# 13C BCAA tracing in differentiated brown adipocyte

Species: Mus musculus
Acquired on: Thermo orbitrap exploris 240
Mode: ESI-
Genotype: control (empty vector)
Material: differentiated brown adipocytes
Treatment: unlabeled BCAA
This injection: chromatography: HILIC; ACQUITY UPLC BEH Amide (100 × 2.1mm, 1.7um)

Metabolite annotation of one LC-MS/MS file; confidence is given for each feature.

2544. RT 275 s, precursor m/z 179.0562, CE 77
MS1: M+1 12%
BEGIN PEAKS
44.0327:24
48.0594:28
59.0140:100 "C2H3O2-"
65.0610:22
84.9907:48
87.0089:77 "C3H3O3- (loss of C3H8O3)"
89.0245:28 "C3H5O3- (loss of C3H6O3)"
150.9781:26
161.0456:57 "C6H9O5- (loss of H2O)"
179.0565:75 "C6H11O6- (precursor)"
END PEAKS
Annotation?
The ion is C6H11O6-. Estimated probability 0.98.

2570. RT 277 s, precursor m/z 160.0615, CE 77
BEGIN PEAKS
59.0139:47 "C2H3O2-"
61.9885:92
88.0405:64 "C3H6NO2- (loss of C3H4O2)"
92.9360:28
116.0721:42 "C5H10NO2- (loss of CO2)"
116.9290:27
133.8502:22
153.0058:22
160.0620:100 "C6H10NO4- (precursor)"
END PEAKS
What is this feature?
The ion is C6H10NO4-. Estimated probability 0.93.

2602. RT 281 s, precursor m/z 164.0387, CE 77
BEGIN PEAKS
41.9986:8 "CNO-"
61.9885:3
63.9625:100
64.9704:10 "HO2S- (loss of C5H9NO)"
72.0456:66 "C3H6NO- (loss of C2H4O2S)"
87.9225:3
90.0100:8
92.9655:3
107.0126:5
117.0207:5
119.9961:4
120.0456:4
121.0298:4
134.0235:39
164.0390:16 "C5H10NO3S- (precursor)"
END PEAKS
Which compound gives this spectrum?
C5H10NO3S-; most likely C5H11NO3S as [M-H]-. No structure assigned. Estimated probability 0.98.
Possible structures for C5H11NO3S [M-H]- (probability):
- 2-(propanoylamino)ethanesulfinic acid, CCC(=O)NCCS(=O)O: 10%
- not listed: 90%

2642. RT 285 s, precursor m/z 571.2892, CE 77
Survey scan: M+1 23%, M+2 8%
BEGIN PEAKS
61.9884:5
78.9591:100 "O3P-"
96.9697:8 "H2O4P-"
152.9959:54 "C3H6O5P-"
223.0015:2
241.0120:38 "C6H10O8P-"
255.2331:90 "C16H31O2-"
315.0490:18 "C9H16O10P-"
391.2252:8 "C19H36O6P-"
571.2888:61 "C25H48O12P- (precursor)"
END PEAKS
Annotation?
Fragments are those of a lysophosphatidylinositol. Mass fits LPI 16:0, C25H49O12P, as [M-H]-.

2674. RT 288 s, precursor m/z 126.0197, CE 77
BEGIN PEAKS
41.0146:5
41.9985:11 "CNO- (loss of C4H4O2)"
44.9982:6 "CHO2- (loss of C4H3NO)"
59.0139:6 "C2H3O2- (loss of C3HNO)"
82.0299:100 "C4H4NO- (loss of CO2)"
98.0247:6 "C4H4NO2- (loss of CO)"
126.0200:13 "C5H4NO3- (precursor)"
END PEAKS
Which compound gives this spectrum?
C5H4NO3-; most likely C5H5NO3 as [M-H]-. No structure assigned. Estimated probability 0.98.
Possible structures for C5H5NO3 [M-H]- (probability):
- 5-oxo-1,2-dihydropyrrole-3-carboxylic acid, O=C1C=C(C(=O)O)CN1: 24%
- 1H-Pyrrole-2-carboxylic acid, 4,5-dihydro-5-oxo-, O=C1CC=C(C(=O)O)N1: 5%
- 4-isocyanatobut-2-enoic acid, O=C=NCC=CC(=O)O: 4%
- not listed: 67%
